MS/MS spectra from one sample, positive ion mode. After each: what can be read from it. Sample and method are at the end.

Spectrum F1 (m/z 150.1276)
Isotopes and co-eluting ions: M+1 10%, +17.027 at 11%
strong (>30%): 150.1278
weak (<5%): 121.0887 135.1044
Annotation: Ion formula C10H16N+; adduct and structure open. Estimated probability 1.00. Observed at 370 s. Collision energy 35.
Peak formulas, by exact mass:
  150.1278 = precursor
  135.1044 = C9H13N+•
  121.0887 = C8H11N+•

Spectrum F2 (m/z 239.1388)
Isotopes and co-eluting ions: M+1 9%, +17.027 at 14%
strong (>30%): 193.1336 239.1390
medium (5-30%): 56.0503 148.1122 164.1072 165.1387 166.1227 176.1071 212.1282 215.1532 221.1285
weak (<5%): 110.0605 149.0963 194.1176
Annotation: Ion formula C12H19N2O3+; adduct and structure open. Likely class: Carboxylic acids and derivatives. Estimated probability 0.98. Observed at 378 s. Collision energy 35.
Peak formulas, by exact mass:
  239.1390 = precursor
  221.1285 = C12H17N2O2+
  212.1282 = C11H18NO3+
  194.1176 = C11H16NO2+
  193.1336 = C11H17N2O+
  176.1071 = C11H14NO+
  166.1227 = C10H16NO+
  165.1387 = C10H17N2+
  164.1072 = C10H14NO+
  149.0963 = C10H13O+
  148.1122 = C10H14N+
  110.0605 = C6H8NO+
  56.0503 = C3H6N+

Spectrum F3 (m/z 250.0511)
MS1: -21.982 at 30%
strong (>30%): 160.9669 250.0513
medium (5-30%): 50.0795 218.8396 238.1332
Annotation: Ion formula C7H17KNO4S+; adduct and structure open. Another ion of the same compound would help confirm this. Estimated probability 0.98. Observed at 382 s. Collision energy 35.
Peak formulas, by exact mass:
  250.0513 = precursor
  160.9669 = C3H6KO3S+

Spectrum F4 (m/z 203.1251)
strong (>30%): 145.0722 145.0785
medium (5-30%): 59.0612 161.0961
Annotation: Unknown. Observed at 376 s. Collision energy 35.

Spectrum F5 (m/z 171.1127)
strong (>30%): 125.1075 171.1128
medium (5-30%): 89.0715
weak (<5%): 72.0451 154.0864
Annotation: Ion formula C8H15N2O2+; adduct and structure open. Estimated probability 0.99. Observed at 373 s. Collision energy 35.
Peak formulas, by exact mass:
  171.1128 = precursor
  154.0864 = C8H12NO2+
  125.1075 = C7H13N2+
  89.0715 = C3H9N2O+
  72.0451 = C3H6NO+

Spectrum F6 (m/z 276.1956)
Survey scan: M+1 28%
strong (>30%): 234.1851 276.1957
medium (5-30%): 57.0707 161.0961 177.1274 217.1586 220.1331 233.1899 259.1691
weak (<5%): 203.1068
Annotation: Ion formula C17H26NO2+; adduct and structure open. Estimated probability 0.93. Observed at 375 s. Collision energy 35.
Peak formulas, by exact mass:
  276.1957 = precursor
  259.1691 = C17H23O2+
  234.1851 = C15H24NO+
  233.1899 = C16H25O+
  220.1331 = C13H18NO2+
  217.1586 = C15H21O+
  203.1068 = C13H15O2+
  177.1274 = C12H17O+
  161.0961 = C11H13O+
  57.0707 = C4H9+
Candidates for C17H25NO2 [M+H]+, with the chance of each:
  CC(C)(C)c1cc(C2CC(=O)N2)cc(C(C)(C)C)c1O (in silico): 10%
  3-(3,5-ditert-butyl-2-hydroxyphenyl)prop-2-enamide, CC(C)(C)c1cc(C=CC(N)=O)c(O)c(C(C)(C)C)c1: 3%
  other: 87%

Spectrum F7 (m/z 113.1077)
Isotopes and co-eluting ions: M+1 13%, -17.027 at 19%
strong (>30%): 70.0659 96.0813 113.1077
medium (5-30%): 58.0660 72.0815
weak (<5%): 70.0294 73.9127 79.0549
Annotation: Ion C6H13N2+, likely [M+H]+ of C6H12N2; structure open. Estimated probability 0.95. Observed at 380 s. Collision energy 35.
Peak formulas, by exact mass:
  113.1077 = precursor
  96.0813 = C6H10N+
  72.0815 = C4H10N+
  70.0659 = C4H8N+
  58.0660 = C3H8N+

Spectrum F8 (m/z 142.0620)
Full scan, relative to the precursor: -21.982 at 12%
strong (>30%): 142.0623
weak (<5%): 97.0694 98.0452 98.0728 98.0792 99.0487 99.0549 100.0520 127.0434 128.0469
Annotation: Unassigned. Observed at 372 s. Collision energy 35.

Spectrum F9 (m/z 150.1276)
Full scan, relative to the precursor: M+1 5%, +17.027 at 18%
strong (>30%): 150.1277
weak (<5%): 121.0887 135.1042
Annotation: Ion formula C10H16N+; adduct and structure open. Estimated probability 1.00. Observed at 382 s. Collision energy 35.
Peak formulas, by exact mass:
  150.1277 = precursor
  135.1042 = C9H13N+•
  121.0887 = C8H11N+•

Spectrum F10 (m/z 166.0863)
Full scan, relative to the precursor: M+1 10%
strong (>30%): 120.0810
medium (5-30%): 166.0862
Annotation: Neutral formula C9H11NO2 ([M+H]+); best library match Phenylalanine, SMILES NC(Cc1ccccc1)C(=O)O. Compound class: Organic acids and derivatives > Carboxylic acids and derivatives. Observed at 381 s. Collision energy 35.
Peak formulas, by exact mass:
  166.0862 = precursor
  120.0810 = C8H10N+

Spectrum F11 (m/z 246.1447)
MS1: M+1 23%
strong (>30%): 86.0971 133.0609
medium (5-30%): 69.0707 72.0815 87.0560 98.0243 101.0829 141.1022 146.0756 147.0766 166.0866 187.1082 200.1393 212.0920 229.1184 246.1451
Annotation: Ion C10H20N3O4+, likely [M+H]+ of C10H19N3O4; structure open. Likely class: Carboxylic acids and derivatives. Estimated probability 0.98. Observed at 377 s. Collision energy 35.
Peak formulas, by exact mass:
  246.1451 = precursor
  229.1184 = C10H17N2O4+
  200.1393 = C9H18N3O2+
  187.1082 = C8H15N2O3+
  166.0866 = C9H12NO2+
  147.0766 = C5H11N2O3+
  141.1022 = C7H13N2O+
  133.0609 = C4H9N2O3+
  98.0243 = C4H4NO2+
  87.0560 = C3H7N2O+
  86.0971 = C5H12N+
  72.0815 = C4H10N+
  69.0707 = C5H9+

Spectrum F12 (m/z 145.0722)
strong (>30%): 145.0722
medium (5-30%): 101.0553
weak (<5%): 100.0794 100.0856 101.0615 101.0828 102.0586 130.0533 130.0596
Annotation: No confident match or formula. Observed at 383 s. Collision energy 35.

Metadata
Instrument: Q Exactive
Method: HILIC positive mode DDA
Time: 24 hours
Setting: Puget Sound seawater, 8 m depth, summer
Latitude and longitude as deposited: 48.15 N, 123.01 W
Treatment: 13C7,15N-labelled homarine
Material: marine particulate matter on filter
Dose: 90 nM
Data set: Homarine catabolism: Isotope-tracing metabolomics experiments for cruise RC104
